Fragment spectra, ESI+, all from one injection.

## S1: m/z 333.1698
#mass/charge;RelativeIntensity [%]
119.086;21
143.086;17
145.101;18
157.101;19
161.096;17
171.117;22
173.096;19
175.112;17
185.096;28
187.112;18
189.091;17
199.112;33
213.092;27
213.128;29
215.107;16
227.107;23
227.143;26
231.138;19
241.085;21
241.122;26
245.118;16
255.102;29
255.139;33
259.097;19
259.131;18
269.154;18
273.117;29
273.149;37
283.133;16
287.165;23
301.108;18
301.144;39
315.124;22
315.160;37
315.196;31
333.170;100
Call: The ion is C19H25O5+. Retention 4.5 min.
Peak assignments: m/z 119.086 C9H11+; m/z 143.086 C11H11+ loss of C8H14O5; m/z 145.101 C11H13+ loss of C8H12O5; m/z 157.101 C12H13+ loss of C7H12O5; m/z 161.096 C11H13O+ loss of C8H12O4; m/z 171.117 C13H15+ loss of C6H10O5; m/z 173.096 C12H13O+ loss of C7H12O4; m/z 175.112 C12H15O+ loss of C7H10O4; m/z 185.096 C13H13O+ loss of C6H12O4; m/z 187.112 C13H15O+ loss of C6H10O4; m/z 189.091 C12H13O2+ loss of C7H12O3; m/z 199.112 C14H15O+ loss of C5H10O4; m/z 213.092 C14H13O2+ loss of C5H12O3; m/z 213.128 C15H17O+ loss of C4H8O4; m/z 215.107 C14H15O2+ loss of C5H10O3; m/z 227.107 C15H15O2+ loss of C4H10O3; m/z 227.143 C16H19O+ loss of C3H6O4; m/z 231.138 C15H19O2+ loss of C4H6O3; m/z 241.122 C16H17O2+ loss of C3H8O3; m/z 245.118 C15H17O3+ loss of C4H8O2; m/z 255.102 C16H15O3+ loss of C3H10O2; m/z 255.139 C17H19O2+ loss of C2H6O3; m/z 259.097 C15H15O4+ loss of C4H10O; m/z 269.154 C18H21O2+ loss of CH2O2 + H2O; m/z 273.149 C17H21O3+ loss of C2H4O2; m/z 283.133 C18H19O3+ loss of CH6O2; m/z 287.165 C18H23O3+ loss of CH2O2; m/z 301.144 C18H21O4+ loss of CH4O; m/z 315.160 C19H23O4+ loss of H2O; m/z 333.170 C19H25O5+ (precursor)

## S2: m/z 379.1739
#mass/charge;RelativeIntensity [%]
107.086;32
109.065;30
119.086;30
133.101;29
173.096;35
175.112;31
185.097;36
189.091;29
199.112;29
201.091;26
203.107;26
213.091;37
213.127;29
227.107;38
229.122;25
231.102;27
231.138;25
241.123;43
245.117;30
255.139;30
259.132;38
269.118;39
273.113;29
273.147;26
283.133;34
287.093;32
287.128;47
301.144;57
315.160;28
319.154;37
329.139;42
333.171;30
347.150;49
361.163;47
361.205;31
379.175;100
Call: C20H27O7+; most likely C20H26O7 as [M+H]+. No structure assigned. Retention 4.4 min.
Peak assignments: m/z 107.086 C8H11+; m/z 109.065 C7H9O+; m/z 119.086 C9H11+; m/z 133.101 C10H13+; m/z 173.096 C12H13O+; m/z 175.112 C12H15O+; m/z 185.097 C13H13O+ loss of C7H14O6; m/z 189.091 C12H13O2+ loss of C8H14O5; m/z 199.112 C14H15O+ loss of C6H12O6; m/z 201.091 C13H13O2+ loss of C7H14O5; m/z 203.107 C13H15O2+ loss of C7H12O5; m/z 213.091 C14H13O2+ loss of C6H14O5; m/z 213.127 C15H17O+ loss of C5H10O6; m/z 227.107 C15H15O2+ loss of C5H12O5; m/z 231.102 C14H15O3+ loss of C6H12O4; m/z 241.123 C16H17O2+ loss of C4H10O5; m/z 245.117 C15H17O3+ loss of C5H10O4; m/z 255.139 C17H19O2+ loss of C3H8O5; m/z 269.118 C17H17O3+ loss of C3H10O4; m/z 273.113 C16H17O4+ loss of C4H10O3; m/z 283.133 C18H19O3+ loss of C2H8O4; m/z 287.128 C17H19O4+ loss of C3H8O3; m/z 301.144 C18H21O4+ loss of C2H6O3; m/z 315.160 C19H23O4+ loss of CH2O2 + H2O; m/z 319.154 C18H23O5+ loss of C2H4O2; m/z 329.139 C19H21O5+ loss of CH6O2; m/z 333.171 C19H25O5+ loss of CH2O2; m/z 347.150 C19H23O6+ loss of CH4O; m/z 379.175 C20H27O7+ (precursor)

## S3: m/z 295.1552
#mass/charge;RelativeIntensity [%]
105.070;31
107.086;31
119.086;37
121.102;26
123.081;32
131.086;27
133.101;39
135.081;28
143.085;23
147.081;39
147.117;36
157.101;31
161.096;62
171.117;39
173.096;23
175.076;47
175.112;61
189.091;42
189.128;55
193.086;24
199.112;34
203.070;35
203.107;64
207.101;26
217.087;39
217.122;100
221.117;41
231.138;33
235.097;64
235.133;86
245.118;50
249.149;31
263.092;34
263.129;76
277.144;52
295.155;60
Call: The ion is C16H23O5+. Retention 4.4 min.
Peak assignments: m/z 105.070 C8H9+ loss of C8H14O5; m/z 107.086 C8H11+ loss of C8H12O5; m/z 119.086 C9H11+ loss of C7H12O5; m/z 121.102 C9H13+ loss of C7H10O5; m/z 123.081 C8H11O+ loss of C8H12O4; m/z 131.086 C10H11+ loss of C6H12O5; m/z 133.101 C10H13+ loss of C6H10O5; m/z 135.081 C9H11O+ loss of C7H12O4; m/z 143.085 C11H11+ loss of C5H12O5; m/z 147.081 C10H11O+ loss of C6H12O4; m/z 147.117 C11H15+ loss of C5H8O5; m/z 157.101 C12H13+ loss of C4H10O5; m/z 161.096 C11H13O+ loss of C5H10O4; m/z 171.117 C13H15+ loss of C3H8O5; m/z 173.096 C12H13O+ loss of C4H10O4; m/z 175.076 C11H11O2+ loss of C5H12O3; m/z 175.112 C12H15O+ loss of C4H8O4; m/z 189.091 C12H13O2+ loss of C4H10O3; m/z 189.128 C13H17O+ loss of C3H6O4; m/z 193.086 C11H13O3+ loss of C5H10O2; m/z 199.112 C14H15O+ loss of C2H8O4; m/z 203.107 C13H15O2+ loss of C3H8O3; m/z 217.087 C13H13O3+ loss of C3H10O2; m/z 217.122 C14H17O2+ loss of C2H6O3; m/z 221.117 C13H17O3+ loss of C3H6O2; m/z 231.138 C15H19O2+ loss of CH2O2 + H2O; m/z 235.097 C13H15O4+ loss of C3H8O; m/z 235.133 C14H19O3+ loss of C2H4O2; m/z 245.118 C15H17O3+ loss of CH6O2; m/z 249.149 C15H21O3+ loss of CH2O2; m/z 263.129 C15H19O4+ loss of CH4O; m/z 277.144 C16H21O4+ loss of H2O; m/z 295.155 C16H23O5+ (precursor)

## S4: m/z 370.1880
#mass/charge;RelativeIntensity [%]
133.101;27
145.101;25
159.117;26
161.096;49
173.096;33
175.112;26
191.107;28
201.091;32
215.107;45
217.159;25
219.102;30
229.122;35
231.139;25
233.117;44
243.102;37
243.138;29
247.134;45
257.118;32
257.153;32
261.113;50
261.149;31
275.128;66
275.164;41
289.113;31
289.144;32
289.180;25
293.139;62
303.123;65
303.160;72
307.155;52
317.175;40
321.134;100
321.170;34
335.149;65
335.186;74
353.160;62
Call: C18H28NO7+; most likely C18H24O7 as [M+NH4]+. No structure assigned. Retention 4.5 min.
Peak assignments: m/z 133.101 C10H13+; m/z 145.101 C11H13+; m/z 159.117 C12H15+; m/z 161.096 C11H13O+; m/z 175.112 C12H15O+ loss of C6H13NO6; m/z 191.107 C12H15O2+ loss of C6H13NO5; m/z 201.091 C13H13O2+ loss of C5H15NO5; m/z 217.159 C15H21O+ loss of C3H7NO6; m/z 219.102 C13H15O3+ loss of C5H13NO4; m/z 229.122 C15H17O2+ loss of C3H11NO5; m/z 231.139 C15H19O2+ loss of C3H9NO5; m/z 233.117 C14H17O3+ loss of C4H11NO4; m/z 243.102 C15H15O3+ loss of C3H13NO4; m/z 243.138 C16H19O2+ loss of C2H9NO5; m/z 247.134 C15H19O3+ loss of C3H9NO4; m/z 257.118 C16H17O3+ loss of C2H11NO4; m/z 257.153 C17H21O2+ loss of CH7NO5; m/z 261.113 C15H17O4+ loss of C3H11NO3; m/z 261.149 C16H21O3+ loss of C2H7NO4; m/z 275.128 C16H19O4+ loss of C2H9NO3; m/z 275.164 C17H23O3+ loss of CH5NO4; m/z 289.144 C17H21O4+ loss of CH7NO3; m/z 293.139 C16H21O5+ loss of C2H7NO2; m/z 303.123 C17H19O5+ loss of CH9NO2; m/z 307.155 C17H23O5+ loss of CH5NO2; m/z 321.134 C17H21O6+ loss of CH7NO; m/z 335.149 C18H23O6+ loss of H2O + NH3; m/z 353.160 C18H25O7+ loss of NH3

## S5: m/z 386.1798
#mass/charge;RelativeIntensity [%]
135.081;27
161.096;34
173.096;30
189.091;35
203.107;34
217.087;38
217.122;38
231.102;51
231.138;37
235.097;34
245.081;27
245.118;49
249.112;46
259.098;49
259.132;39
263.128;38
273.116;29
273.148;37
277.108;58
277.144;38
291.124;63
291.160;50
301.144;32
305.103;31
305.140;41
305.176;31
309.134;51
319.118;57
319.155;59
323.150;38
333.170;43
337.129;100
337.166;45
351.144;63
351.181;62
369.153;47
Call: C18H28NO8+; most likely C18H24O8 as [M+NH4]+. No structure assigned. Retention 4.4 min.
Peak assignments: m/z 135.081 C9H11O+; m/z 161.096 C11H13O+; m/z 173.096 C12H13O+; m/z 189.091 C12H13O2+ loss of C6H15NO6; m/z 203.107 C13H15O2+ loss of C5H13NO6; m/z 217.122 C14H17O2+ loss of C4H11NO6; m/z 231.138 C15H19O2+ loss of C3H9NO6; m/z 235.097 C13H15O4+ loss of C5H13NO4; m/z 245.118 C15H17O3+ loss of C3H11NO5; m/z 249.112 C14H17O4+ loss of C4H11NO4; m/z 259.098 C15H15O4+ loss of C3H13NO4; m/z 263.128 C15H19O4+ loss of C3H9NO4; m/z 277.108 C15H17O5+ loss of C3H11NO3; m/z 277.144 C16H21O4+ loss of C2H7NO4; m/z 291.124 C16H19O5+ loss of C2H9NO3; m/z 291.160 C17H23O4+ loss of CH5NO4; m/z 305.103 C16H17O6+ loss of C2H11NO2; m/z 305.140 C17H21O5+ loss of CH7NO3; m/z 309.134 C16H21O6+ loss of C2H7NO2; m/z 319.118 C17H19O6+ loss of CH9NO2; m/z 323.150 C17H23O6+ loss of CH5NO2; m/z 337.129 C17H21O7+ loss of CH7NO; m/z 351.144 C18H23O7+ loss of H2O + NH3

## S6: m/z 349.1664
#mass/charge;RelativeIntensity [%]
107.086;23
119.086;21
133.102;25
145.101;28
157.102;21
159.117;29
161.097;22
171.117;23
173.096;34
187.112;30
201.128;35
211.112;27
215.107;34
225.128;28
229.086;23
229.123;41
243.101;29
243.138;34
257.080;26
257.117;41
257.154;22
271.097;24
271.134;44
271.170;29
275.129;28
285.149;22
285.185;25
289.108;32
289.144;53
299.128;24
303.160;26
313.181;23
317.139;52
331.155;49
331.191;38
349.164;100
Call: The ion is C19H25O6+. Retention 4.5 min.
Peak assignments: m/z 107.086 C8H11+; m/z 119.086 C9H11+; m/z 133.102 C10H13+; m/z 145.101 C11H13+; m/z 157.102 C12H13+ loss of C7H12O6; m/z 159.117 C12H15+ loss of C7H10O6; m/z 161.097 C11H13O+ loss of C8H12O5; m/z 171.117 C13H15+ loss of C6H10O6; m/z 173.096 C12H13O+ loss of C7H12O5; m/z 187.112 C13H15O+ loss of C6H10O5; m/z 201.128 C14H17O+ loss of C5H8O5; m/z 211.112 C15H15O+ loss of C4H10O5; m/z 215.107 C14H15O2+ loss of C5H10O4; m/z 225.128 C16H17O+ loss of C3H8O5; m/z 229.086 C14H13O3+ loss of C5H12O3; m/z 229.123 C15H17O2+ loss of C4H8O4; m/z 243.138 C16H19O2+ loss of C3H6O4; m/z 257.117 C16H17O3+ loss of C3H8O3; m/z 257.154 C17H21O2+ loss of C2H4O4; m/z 271.097 C16H15O4+ loss of C3H10O2; m/z 271.134 C17H19O3+ loss of C2H6O3; m/z 271.170 C18H23O2+ loss of CH2O4; m/z 275.129 C16H19O4+ loss of C3H6O2; m/z 285.149 C18H21O3+ loss of CH2O2 + H2O; m/z 289.108 C16H17O5+ loss of C3H8O; m/z 289.144 C17H21O4+ loss of C2H4O2; m/z 299.128 C18H19O4+ loss of CH6O2; m/z 303.160 C18H23O4+ loss of CH2O2; m/z 317.139 C18H21O5+ loss of CH4O; m/z 331.155 C19H23O5+ loss of H2O; m/z 349.164 C19H25O6+ (precursor)

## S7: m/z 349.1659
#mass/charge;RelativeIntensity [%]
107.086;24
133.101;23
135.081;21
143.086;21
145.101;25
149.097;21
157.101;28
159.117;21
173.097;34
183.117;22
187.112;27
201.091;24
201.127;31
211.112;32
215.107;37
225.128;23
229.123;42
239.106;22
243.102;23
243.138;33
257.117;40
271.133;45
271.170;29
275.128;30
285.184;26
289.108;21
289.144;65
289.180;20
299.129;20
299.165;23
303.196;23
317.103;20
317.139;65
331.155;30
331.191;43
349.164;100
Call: The ion is C19H25O6+. Retention 4.7 min.
Peak assignments: m/z 107.086 C8H11+; m/z 133.101 C10H13+; m/z 135.081 C9H11O+; m/z 143.086 C11H11+; m/z 145.101 C11H13+; m/z 149.097 C10H13O+; m/z 157.101 C12H13+ loss of C7H12O6; m/z 159.117 C12H15+ loss of C7H10O6; m/z 173.097 C12H13O+ loss of C7H12O5; m/z 183.117 C14H15+ loss of C5H10O6; m/z 187.112 C13H15O+ loss of C6H10O5; m/z 201.091 C13H13O2+ loss of C6H12O4; m/z 201.127 C14H17O+ loss of C5H8O5; m/z 211.112 C15H15O+ loss of C4H10O5; m/z 215.107 C14H15O2+ loss of C5H10O4; m/z 225.128 C16H17O+ loss of C3H8O5; m/z 229.123 C15H17O2+ loss of C4H8O4; m/z 239.106 C16H15O2+ loss of C3H10O4; m/z 243.102 C15H15O3+ loss of C4H10O3; m/z 243.138 C16H19O2+ loss of C3H6O4; m/z 257.117 C16H17O3+ loss of C3H8O3; m/z 271.133 C17H19O3+ loss of C2H6O3; m/z 271.170 C18H23O2+ loss of CH2O4; m/z 275.128 C16H19O4+ loss of C3H6O2; m/z 289.108 C16H17O5+ loss of C3H8O; m/z 289.144 C17H21O4+ loss of C2H4O2; m/z 299.129 C18H19O4+ loss of CH6O2; m/z 317.139 C18H21O5+ loss of CH4O; m/z 331.155 C19H23O5+ loss of H2O; m/z 349.164 C19H25O6+ (precursor)

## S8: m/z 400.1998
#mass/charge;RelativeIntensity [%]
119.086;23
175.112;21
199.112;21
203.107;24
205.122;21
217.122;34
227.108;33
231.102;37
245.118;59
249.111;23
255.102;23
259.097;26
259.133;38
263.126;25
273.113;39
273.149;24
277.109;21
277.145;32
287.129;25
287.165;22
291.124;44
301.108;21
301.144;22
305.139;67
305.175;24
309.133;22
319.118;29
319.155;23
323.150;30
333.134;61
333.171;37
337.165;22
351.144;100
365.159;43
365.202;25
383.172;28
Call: C19H30NO8+; most likely C19H26O8 as [M+NH4]+. No structure assigned. Retention 4.5 min.
Peak assignments: m/z 119.086 C9H11+; m/z 175.112 C12H15O+; m/z 199.112 C14H15O+; m/z 203.107 C13H15O2+ loss of C6H15NO6; m/z 217.122 C14H17O2+ loss of C5H13NO6; m/z 255.102 C16H15O3+ loss of C3H15NO5; m/z 273.113 C16H17O4+ loss of C3H13NO4; m/z 273.149 C17H21O3+ loss of C2H9NO5; m/z 277.145 C16H21O4+ loss of C3H9NO4; m/z 287.129 C17H19O4+ loss of C2H11NO4; m/z 287.165 C18H23O3+ loss of CH7NO5; m/z 291.124 C16H19O5+ loss of C3H11NO3; m/z 301.108 C17H17O5+ loss of C2H13NO3; m/z 301.144 C18H21O4+ loss of CH9NO4; m/z 305.139 C17H21O5+ loss of C2H9NO3; m/z 305.175 C18H25O4+ loss of CH5NO4; m/z 309.133 C16H21O6+ loss of C3H9NO2; m/z 319.118 C17H19O6+ loss of C2H11NO2; m/z 319.155 C18H23O5+ loss of CH7NO3; m/z 323.150 C17H23O6+ loss of C2H7NO2; m/z 333.134 C18H21O6+ loss of CH9NO2; m/z 337.165 C18H25O6+ loss of CH5NO2; m/z 351.144 C18H23O7+ loss of CH7NO; m/z 365.159 C19H25O7+ loss of H2O + NH3; m/z 383.172 C19H27O8+ loss of NH3

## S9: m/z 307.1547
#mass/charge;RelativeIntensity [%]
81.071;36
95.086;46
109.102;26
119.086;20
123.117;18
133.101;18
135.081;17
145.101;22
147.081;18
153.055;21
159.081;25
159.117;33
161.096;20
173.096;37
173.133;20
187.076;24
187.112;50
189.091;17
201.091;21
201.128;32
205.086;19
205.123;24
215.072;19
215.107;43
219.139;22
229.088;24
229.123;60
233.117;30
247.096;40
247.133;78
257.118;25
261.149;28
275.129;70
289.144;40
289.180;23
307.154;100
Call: The ion is C17H23O5+. Retention 4.5 min.
Peak assignments: m/z 81.071 C6H9+; m/z 95.086 C7H11+; m/z 109.102 C8H13+ loss of C9H10O5; m/z 119.086 C9H11+ loss of C8H12O5; m/z 123.117 C9H15+ loss of C8H8O5; m/z 133.101 C10H13+ loss of C7H10O5; m/z 135.081 C9H11O+ loss of C8H12O4; m/z 145.101 C11H13+ loss of C6H10O5; m/z 147.081 C10H11O+ loss of C7H12O4; m/z 153.055 C8H9O3+ loss of C9H14O2; m/z 159.081 C11H11O+ loss of C6H12O4; m/z 159.117 C12H15+ loss of C5H8O5; m/z 161.096 C11H13O+ loss of C6H10O4; m/z 173.096 C12H13O+ loss of C5H10O4; m/z 173.133 C13H17+ loss of C4H6O5; m/z 187.076 C12H11O2+ loss of C5H12O3; m/z 187.112 C13H15O+ loss of C4H8O4; m/z 189.091 C12H13O2+ loss of C5H10O3; m/z 201.091 C13H13O2+ loss of C4H10O3; m/z 201.128 C14H17O+ loss of C3H6O4; m/z 205.086 C12H13O3+ loss of C5H10O2; m/z 205.123 C13H17O2+ loss of C4H6O3; m/z 215.107 C14H15O2+ loss of C3H8O3; m/z 219.139 C14H19O2+ loss of C3H4O3; m/z 229.088 C14H13O3+ loss of C3H10O2; m/z 229.123 C15H17O2+ loss of C2H6O3; m/z 233.117 C14H17O3+ loss of C3H6O2; m/z 247.133 C15H19O3+ loss of C2H4O2; m/z 257.118 C16H17O3+ loss of CH6O2; m/z 261.149 C16H21O3+ loss of CH2O2; m/z 275.129 C16H19O4+ loss of CH4O; m/z 289.144 C17H21O4+ loss of H2O; m/z 307.154 C17H23O5+ (precursor)

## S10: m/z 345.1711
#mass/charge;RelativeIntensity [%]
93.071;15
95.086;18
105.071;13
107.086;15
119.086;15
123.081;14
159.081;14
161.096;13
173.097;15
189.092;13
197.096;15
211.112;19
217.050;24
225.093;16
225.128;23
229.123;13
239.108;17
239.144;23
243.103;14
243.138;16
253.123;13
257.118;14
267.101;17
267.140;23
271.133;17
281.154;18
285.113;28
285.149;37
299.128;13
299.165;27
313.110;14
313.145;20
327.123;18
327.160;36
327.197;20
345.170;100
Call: The ion is C20H25O5+. Retention 4.5 min.
Peak assignments: m/z 93.071 C7H9+; m/z 95.086 C7H11+; m/z 105.071 C8H9+; m/z 107.086 C8H11+; m/z 119.086 C9H11+; m/z 123.081 C8H11O+; m/z 159.081 C11H11O+ loss of C9H14O4; m/z 161.096 C11H13O+ loss of C9H12O4; m/z 173.097 C12H13O+ loss of C8H12O4; m/z 189.092 C12H13O2+ loss of C8H12O3; m/z 197.096 C14H13O+ loss of C6H12O4; m/z 211.112 C15H15O+ loss of C5H10O4; m/z 217.050 C12H9O4+ loss of C8H16O; m/z 225.093 C15H13O2+ loss of C5H12O3; m/z 225.128 C16H17O+ loss of C4H8O4; m/z 229.123 C15H17O2+ loss of C5H8O3; m/z 239.108 C16H15O2+ loss of C4H10O3; m/z 239.144 C17H19O+ loss of C3H6O4; m/z 243.103 C15H15O3+ loss of C5H10O2; m/z 243.138 C16H19O2+ loss of C4H6O3; m/z 253.123 C17H17O2+ loss of C3H8O3; m/z 257.118 C16H17O3+ loss of C4H8O2; m/z 267.101 C17H15O3+ loss of C3H10O2; m/z 267.140 C18H19O2+ loss of C2H6O3; m/z 271.133 C17H19O3+ loss of C3H6O2; m/z 281.154 C19H21O2+ loss of CH2O2 + H2O; m/z 285.113 C17H17O4+ loss of C3H8O; m/z 285.149 C18H21O3+ loss of C2H4O2; m/z 299.128 C18H19O4+ loss of C2H6O; m/z 299.165 C19H23O3+ loss of CH2O2; m/z 313.145 C19H21O4+ loss of CH4O; m/z 327.160 C20H23O4+ loss of H2O; m/z 345.170 C20H25O5+ (precursor)

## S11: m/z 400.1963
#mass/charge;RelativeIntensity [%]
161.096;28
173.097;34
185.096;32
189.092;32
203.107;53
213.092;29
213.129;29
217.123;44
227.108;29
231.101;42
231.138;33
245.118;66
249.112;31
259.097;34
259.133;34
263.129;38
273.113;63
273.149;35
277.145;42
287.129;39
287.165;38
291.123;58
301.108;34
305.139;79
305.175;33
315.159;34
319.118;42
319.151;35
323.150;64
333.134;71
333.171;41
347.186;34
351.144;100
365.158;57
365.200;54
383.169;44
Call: C19H30NO8+; most likely C19H26O8 as [M+NH4]+. No structure assigned. Retention 4.5 min.
Peak assignments: m/z 161.096 C11H13O+; m/z 173.097 C12H13O+; m/z 185.096 C13H13O+; m/z 189.092 C12H13O2+; m/z 203.107 C13H15O2+ loss of C6H15NO6; m/z 213.092 C14H13O2+ loss of C5H17NO6; m/z 213.129 C15H17O+ loss of C4H13NO7; m/z 217.123 C14H17O2+ loss of C5H13NO6; m/z 231.138 C15H19O2+ loss of C4H11NO6; m/z 259.133 C16H19O3+ loss of C3H11NO5; m/z 263.129 C15H19O4+ loss of C4H11NO4; m/z 273.113 C16H17O4+ loss of C3H13NO4; m/z 273.149 C17H21O3+ loss of C2H9NO5; m/z 277.145 C16H21O4+ loss of C3H9NO4; m/z 287.129 C17H19O4+ loss of C2H11NO4; m/z 287.165 C18H23O3+ loss of CH7NO5; m/z 291.123 C16H19O5+ loss of C3H11NO3; m/z 301.108 C17H17O5+ loss of C2H13NO3; m/z 305.139 C17H21O5+ loss of C2H9NO3; m/z 305.175 C18H25O4+ loss of CH5NO4; m/z 319.118 C17H19O6+ loss of C2H11NO2; m/z 323.150 C17H23O6+ loss of C2H7NO2; m/z 333.134 C18H21O6+ loss of CH9NO2; m/z 351.144 C18H23O7+ loss of CH7NO

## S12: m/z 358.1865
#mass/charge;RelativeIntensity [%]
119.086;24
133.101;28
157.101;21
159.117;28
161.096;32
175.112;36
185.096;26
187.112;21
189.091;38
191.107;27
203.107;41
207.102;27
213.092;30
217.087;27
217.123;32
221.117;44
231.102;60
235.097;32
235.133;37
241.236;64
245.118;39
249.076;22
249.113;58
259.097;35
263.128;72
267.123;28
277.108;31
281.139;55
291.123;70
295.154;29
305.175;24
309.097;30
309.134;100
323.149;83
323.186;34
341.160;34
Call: C17H28NO7+; most likely C17H24O7 as [M+NH4]+. No structure assigned. Retention 4.4 min.
Peak assignments: m/z 119.086 C9H11+; m/z 133.101 C10H13+; m/z 157.101 C12H13+; m/z 159.117 C12H15+ loss of C5H13NO7; m/z 161.096 C11H13O+ loss of C6H15NO6; m/z 175.112 C12H15O+ loss of C5H13NO6; m/z 185.096 C13H13O+ loss of C4H15NO6; m/z 187.112 C13H15O+ loss of C4H13NO6; m/z 189.091 C12H13O2+ loss of C5H15NO5; m/z 191.107 C12H15O2+ loss of C5H13NO5; m/z 207.102 C12H15O3+ loss of C5H13NO4; m/z 213.092 C14H13O2+ loss of C3H15NO5; m/z 217.123 C14H17O2+ loss of C3H11NO5; m/z 221.117 C13H17O3+ loss of C4H11NO4; m/z 231.102 C14H15O3+ loss of C3H13NO4; m/z 235.133 C14H19O3+ loss of C3H9NO4; m/z 245.118 C15H17O3+ loss of C2H11NO4; m/z 249.113 C14H17O4+ loss of C3H11NO3; m/z 259.097 C15H15O4+ loss of C2H13NO3; m/z 263.128 C15H19O4+ loss of C2H9NO3; m/z 267.123 C14H19O5+ loss of C3H9NO2; m/z 277.108 C15H17O5+ loss of C2H11NO2; m/z 281.139 C15H21O5+ loss of C2H7NO2; m/z 291.123 C16H19O5+ loss of CH9NO2; m/z 295.154 C16H23O5+ loss of CH5NO2; m/z 309.134 C16H21O6+ loss of CH7NO; m/z 323.149 C17H23O6+ loss of H2O + NH3; m/z 341.160 C17H25O7+ loss of NH3

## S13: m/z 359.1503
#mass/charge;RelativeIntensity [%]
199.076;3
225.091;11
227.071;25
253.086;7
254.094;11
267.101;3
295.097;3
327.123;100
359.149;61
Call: The ion is C20H23O6+. Retention 4.6 min.
Peak assignments: m/z 225.091 C15H13O2+ loss of C5H10O4; m/z 227.071 C14H11O3+ loss of C6H12O3; m/z 253.086 C16H13O3+ loss of C4H10O3; m/z 254.094 C16H14O3+•; m/z 327.123 C19H19O5+ loss of CH4O; m/z 359.149 C20H23O6+ (precursor)

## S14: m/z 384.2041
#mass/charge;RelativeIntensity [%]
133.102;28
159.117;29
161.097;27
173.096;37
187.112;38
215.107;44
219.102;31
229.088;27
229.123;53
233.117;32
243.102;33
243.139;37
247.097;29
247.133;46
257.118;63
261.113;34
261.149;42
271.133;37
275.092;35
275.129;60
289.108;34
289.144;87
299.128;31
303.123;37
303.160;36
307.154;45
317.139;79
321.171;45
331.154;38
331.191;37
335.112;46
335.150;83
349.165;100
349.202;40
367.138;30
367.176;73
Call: C19H30NO7+; most likely C19H26O7 as [M+NH4]+. No structure assigned. Retention 4.5 min.
Peak assignments: m/z 133.102 C10H13+; m/z 159.117 C12H15+; m/z 161.097 C11H13O+; m/z 173.096 C12H13O+; m/z 187.112 C13H15O+ loss of C6H15NO6; m/z 219.102 C13H15O3+ loss of C6H15NO4; m/z 233.117 C14H17O3+ loss of C5H13NO4; m/z 243.139 C16H19O2+ loss of C3H11NO5; m/z 247.133 C15H19O3+ loss of C4H11NO4; m/z 257.118 C16H17O3+ loss of C3H13NO4; m/z 261.149 C16H21O3+ loss of C3H9NO4; m/z 271.133 C17H19O3+ loss of C2H11NO4; m/z 275.129 C16H19O4+ loss of C3H11NO3; m/z 289.108 C16H17O5+ loss of C3H13NO2; m/z 289.144 C17H21O4+ loss of C2H9NO3; m/z 299.128 C18H19O4+ loss of CH11NO3; m/z 303.123 C17H19O5+ loss of C2H11NO2; m/z 303.160 C18H23O4+ loss of CH7NO3; m/z 307.154 C17H23O5+ loss of C2H7NO2; m/z 317.139 C18H21O5+ loss of CH9NO2; m/z 321.171 C18H25O5+ loss of CH5NO2; m/z 331.154 C19H23O5+ loss of 2 H2O + NH3; m/z 335.150 C18H23O6+ loss of CH7NO; m/z 349.165 C19H25O6+ loss of H2O + NH3; m/z 367.176 C19H27O7+ loss of NH3

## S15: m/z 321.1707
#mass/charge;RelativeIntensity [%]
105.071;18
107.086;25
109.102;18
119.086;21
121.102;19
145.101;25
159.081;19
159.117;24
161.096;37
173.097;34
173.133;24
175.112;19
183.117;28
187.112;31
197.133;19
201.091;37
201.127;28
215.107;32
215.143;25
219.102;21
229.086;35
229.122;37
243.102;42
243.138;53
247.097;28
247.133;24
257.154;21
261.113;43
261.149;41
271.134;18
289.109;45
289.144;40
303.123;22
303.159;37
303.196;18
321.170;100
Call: The ion is C18H25O5+. Retention 4.6 min.
Peak assignments: m/z 105.071 C8H9+; m/z 107.086 C8H11+; m/z 109.102 C8H13+; m/z 119.086 C9H11+; m/z 121.102 C9H13+; m/z 145.101 C11H13+ loss of C7H12O5; m/z 159.081 C11H11O+ loss of C7H14O4; m/z 159.117 C12H15+ loss of C6H10O5; m/z 161.096 C11H13O+ loss of C7H12O4; m/z 173.097 C12H13O+ loss of C6H12O4; m/z 173.133 C13H17+ loss of C5H8O5; m/z 175.112 C12H15O+ loss of C6H10O4; m/z 183.117 C14H15+ loss of C4H10O5; m/z 187.112 C13H15O+ loss of C5H10O4; m/z 197.133 C15H17+ loss of C3H8O5; m/z 201.091 C13H13O2+ loss of C5H12O3; m/z 201.127 C14H17O+ loss of C4H8O4; m/z 215.107 C14H15O2+ loss of C4H10O3; m/z 215.143 C15H19O+ loss of C3H6O4; m/z 219.102 C13H15O3+ loss of C5H10O2; m/z 243.102 C15H15O3+ loss of C3H10O2; m/z 243.138 C16H19O2+ loss of C2H6O3; m/z 247.097 C14H15O4+ loss of C4H10O; m/z 247.133 C15H19O3+ loss of C3H6O2; m/z 257.154 C17H21O2+ loss of CH2O2 + H2O; m/z 261.113 C15H17O4+ loss of C3H8O; m/z 261.149 C16H21O3+ loss of C2H4O2; m/z 271.134 C17H19O3+ loss of CH6O2; m/z 289.144 C17H21O4+ loss of CH4O; m/z 303.159 C18H23O4+ loss of H2O; m/z 321.170 C18H25O5+ (precursor)

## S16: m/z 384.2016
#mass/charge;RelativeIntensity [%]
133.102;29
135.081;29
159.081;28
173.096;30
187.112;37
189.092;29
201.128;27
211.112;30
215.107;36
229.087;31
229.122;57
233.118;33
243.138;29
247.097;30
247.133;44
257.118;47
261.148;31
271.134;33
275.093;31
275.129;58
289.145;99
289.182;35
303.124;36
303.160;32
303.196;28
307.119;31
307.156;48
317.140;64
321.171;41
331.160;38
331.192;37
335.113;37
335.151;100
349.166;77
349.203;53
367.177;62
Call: C19H30NO7+; most likely C19H26O7 as [M+NH4]+. No structure assigned. Retention 4.6 min.
Peak assignments: m/z 133.102 C10H13+; m/z 135.081 C9H11O+; m/z 159.081 C11H11O+; m/z 173.096 C12H13O+; m/z 187.112 C13H15O+ loss of C6H15NO6; m/z 189.092 C12H13O2+ loss of C7H17NO5; m/z 201.128 C14H17O+ loss of C5H13NO6; m/z 211.112 C15H15O+ loss of C4H15NO6; m/z 233.118 C14H17O3+ loss of C5H13NO4; m/z 247.133 C15H19O3+ loss of C4H11NO4; m/z 257.118 C16H17O3+ loss of C3H13NO4; m/z 271.134 C17H19O3+ loss of C2H11NO4; m/z 275.129 C16H19O4+ loss of C3H11NO3; m/z 289.145 C17H21O4+ loss of C2H9NO3; m/z 289.182 C18H25O3+ loss of CH5NO4; m/z 303.124 C17H19O5+ loss of C2H11NO2; m/z 303.160 C18H23O4+ loss of CH7NO3; m/z 307.119 C16H19O6+ loss of C3H11NO; m/z 307.156 C17H23O5+ loss of C2H7NO2; m/z 317.140 C18H21O5+ loss of CH9NO2; m/z 321.171 C18H25O5+ loss of CH5NO2; m/z 335.151 C18H23O6+ loss of CH7NO; m/z 349.166 C19H25O6+ loss of H2O + NH3; m/z 367.177 C19H27O7+ loss of NH3

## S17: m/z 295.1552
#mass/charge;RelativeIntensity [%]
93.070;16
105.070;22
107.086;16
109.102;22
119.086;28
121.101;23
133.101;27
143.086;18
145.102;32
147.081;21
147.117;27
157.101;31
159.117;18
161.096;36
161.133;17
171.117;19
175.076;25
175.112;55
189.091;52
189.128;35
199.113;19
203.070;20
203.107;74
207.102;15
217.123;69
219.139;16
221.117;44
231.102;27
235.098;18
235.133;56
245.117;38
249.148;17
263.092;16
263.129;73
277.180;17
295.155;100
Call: The ion is C16H23O5+. Retention 4.7 min.
Peak assignments: m/z 93.070 C7H9+; m/z 105.070 C8H9+ loss of C8H14O5; m/z 107.086 C8H11+ loss of C8H12O5; m/z 109.102 C8H13+ loss of C8H10O5; m/z 119.086 C9H11+ loss of C7H12O5; m/z 121.101 C9H13+ loss of C7H10O5; m/z 133.101 C10H13+ loss of C6H10O5; m/z 143.086 C11H11+ loss of C5H12O5; m/z 145.102 C11H13+ loss of C5H10O5; m/z 147.081 C10H11O+ loss of C6H12O4; m/z 147.117 C11H15+ loss of C5H8O5; m/z 157.101 C12H13+ loss of C4H10O5; m/z 159.117 C12H15+ loss of C4H8O5; m/z 161.096 C11H13O+ loss of C5H10O4; m/z 161.133 C12H17+ loss of C4H6O5; m/z 171.117 C13H15+ loss of C3H8O5; m/z 175.076 C11H11O2+ loss of C5H12O3; m/z 175.112 C12H15O+ loss of C4H8O4; m/z 189.091 C12H13O2+ loss of C4H10O3; m/z 189.128 C13H17O+ loss of C3H6O4; m/z 199.113 C14H15O+ loss of C2H8O4; m/z 203.107 C13H15O2+ loss of C3H8O3; m/z 207.102 C12H15O3+ loss of C4H8O2; m/z 217.123 C14H17O2+ loss of C2H6O3; m/z 219.139 C14H19O2+ loss of C2H4O3; m/z 221.117 C13H17O3+ loss of C3H6O2; m/z 231.102 C14H15O3+ loss of C2H8O2; m/z 235.098 C13H15O4+ loss of C3H8O; m/z 235.133 C14H19O3+ loss of C2H4O2; m/z 245.117 C15H17O3+ loss of CH6O2; m/z 249.148 C15H21O3+ loss of CH2O2; m/z 263.129 C15H19O4+ loss of CH4O; m/z 295.155 C16H23O5+ (precursor)

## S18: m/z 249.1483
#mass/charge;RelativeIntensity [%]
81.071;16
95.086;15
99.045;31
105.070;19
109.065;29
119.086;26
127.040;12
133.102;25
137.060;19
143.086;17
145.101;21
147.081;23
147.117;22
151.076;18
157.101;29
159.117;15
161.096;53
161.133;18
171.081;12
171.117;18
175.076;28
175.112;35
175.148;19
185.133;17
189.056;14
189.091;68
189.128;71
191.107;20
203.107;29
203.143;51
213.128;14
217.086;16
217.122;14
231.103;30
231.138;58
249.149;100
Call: The ion is C15H21O3+. Co-elutes with S17, which gives this ion as a fragment: possibly formed in the source. Retention 4.7 min.
Peak assignments: m/z 81.071 C6H9+ loss of C9H12O3; m/z 95.086 C7H11+ loss of C8H10O3; m/z 99.045 C5H7O2+ loss of C10H14O; m/z 105.070 C8H9+ loss of C7H12O3; m/z 109.065 C7H9O+ loss of C8H12O2; m/z 119.086 C9H11+ loss of C6H10O3; m/z 127.040 C6H7O3+ loss of C9H14; m/z 133.102 C10H13+ loss of C5H8O3; m/z 137.060 C8H9O2+ loss of C7H12O; m/z 143.086 C11H11+ loss of C4H10O3; m/z 145.101 C11H13+ loss of C4H8O3; m/z 147.081 C10H11O+ loss of C5H10O2; m/z 147.117 C11H15+ loss of C4H6O3; m/z 151.076 C9H11O2+ loss of C6H10O; m/z 157.101 C12H13+ loss of C3H8O3; m/z 159.117 C12H15+ loss of C3H6O3; m/z 161.096 C11H13O+ loss of C4H8O2; m/z 161.133 C12H17+ loss of C3H4O3; m/z 171.081 C12H11O+ loss of C3H10O2; m/z 171.117 C13H15+ loss of C2H6O3; m/z 175.076 C11H11O2+ loss of C4H10O; m/z 175.112 C12H15O+ loss of C3H6O2; m/z 175.148 C13H19+ loss of C2H2O3; m/z 185.133 C14H17+ loss of CH2O2 + H2O; m/z 189.091 C12H13O2+ loss of C3H8O; m/z 189.128 C13H17O+ loss of C2H4O2; m/z 191.107 C12H15O2+ loss of C3H6O; m/z 203.107 C13H15O2+ loss of C2H6O; m/z 203.143 C14H19O+ loss of CH2O2; m/z 213.128 C15H17O+ loss of 2 H2O; m/z 217.122 C14H17O2+ loss of CH4O; m/z 231.138 C15H19O2+ loss of H2O; m/z 249.149 C15H21O3+ (precursor)

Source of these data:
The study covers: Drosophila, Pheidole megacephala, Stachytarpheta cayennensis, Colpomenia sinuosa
Mass spectrometer: Q Exactive
Sample metadata: extract: methanol (100%); method: C18 reverse phase, positive mode, Q Exactive; latitude and longitude as deposited: 21.63 N, 158.05 W; material: seawater dissolved organic matter
Title: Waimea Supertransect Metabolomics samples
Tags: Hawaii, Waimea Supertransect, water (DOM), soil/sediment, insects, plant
